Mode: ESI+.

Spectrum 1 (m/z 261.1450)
strong (>30%): 215.139 [C10H19N2O3+ (CH2O2 lost)] 261.145 [precursor]
medium (5-30%): 84.081 [C5H10N+] 85.028 [C4H5O2+] 100.076 [C5H10NO+] 120.081 [C8H10N+] 130.050 [C5H8NO3+] 130.087 [C6H12NO2+] 144.102 [C7H14NO2+] 216.143
Interpretation: C11H21N2O5+; most likely C11H20N2O5 as [M+H]+. No structure assigned. Likely class: Carboxylic acids and derivatives. tR 0.3 min.

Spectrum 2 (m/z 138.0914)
strong (>30%): 77.038 [C6H5+ (C2H7NO lost)] 91.054 [C7H7+ (CH5NO lost)] 103.054 [C8H7+ (H2O + NH3 lost)] 121.064 [C8H9O+ (NH3 lost)]
medium (5-30%): 93.070 [C7H9+ (CH3NO lost)] 95.049 [C6H7O+ (C2H5N lost)] 104.058 105.044 110.034 119.035
Interpretation: Composition C8H12NO+; not identified further. Likely class: Benzene and substituted derivatives. tR 0.3 min.

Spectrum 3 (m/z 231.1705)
strong (>30%): 86.096 [C5H12N+]
medium (5-30%): 69.070 [C5H9+] 84.960 85.081 87.101 130.085 148.936 150.953
Interpretation: C11H23N2O3+; most likely C11H22N2O3 as [M+H]+. No structure assigned. Likely class: Carboxylic acids and derivatives. tR 0.7 min.

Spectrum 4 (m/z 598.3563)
strong (>30%): 339.166 [C15H23N4O5+] 598.358 [precursor]
medium (5-30%): 101.071 [C4H9N2O+] 129.102 [C6H13N2O+] 147.112 183.112 [C7H13N5O+•] 187.107 211.109 260.199 371.238
Interpretation: C27H48N7O8+; most likely C27H47N7O8 as [M+H]+. No structure assigned. Likely class: Polypeptides. tR 2.7 min.
Chance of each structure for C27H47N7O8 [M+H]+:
  CC(C)CC(NC(=O)C(CCC(N)=O)NC(=O)C(NC(=O)C1CCC(=O)N1)C(C)C)C(=O)NC(CCCCN)C(=O)O (in silico) 0.08
  CCC(C)C(NC(=O)C(CCC(N)=O)NC(=O)C(NC(=O)C1CCC(=O)N1)C(C)C)C(=O)NC(CCCCN)C(=O)O (in silico) 0.05
  none of these 0.87

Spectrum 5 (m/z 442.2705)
strong (>30%): 206.118 [C12H16NO2+]
medium (5-30%): 107.049 [C7H7O+] 149.059 [C9H9O2+] 205.134 [C12H17N2O+] 207.122 220.133 [C13H18NO2+] 276.208 [C16H26N3O+] 277.191 [C16H25N2O2+] 294.218 [C16H28N3O2+] 442.270 [precursor]
Interpretation: C25H36N3O4+; most likely C25H35N3O4 as [M+H]+. No structure assigned. Likely class: Phenols. tR 3.1 min.
Chance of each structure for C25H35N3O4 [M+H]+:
  NCCCCN(CCCNC(=O)CCc1ccc(O)cc1)C(=O)CCc1ccc(O)cc1 (in silico) 0.11
  O=C(CCc1ccc(O)cc1)NCCCCNCCCNC(=O)CCc1ccc(O)cc1 (in silico) 0.05
  none of these 0.84

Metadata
Source: Acinonyx jubatus
Instrument: maXis
Sample: material: feces; extract: 50% methanol; method: C18 UHPLC, maXis Q-TOF, positive mode; treatment: diet transition phase 2
Dataset: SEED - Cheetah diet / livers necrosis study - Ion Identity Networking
Tags: cheetah, liver, diet, food, fecal
Accession: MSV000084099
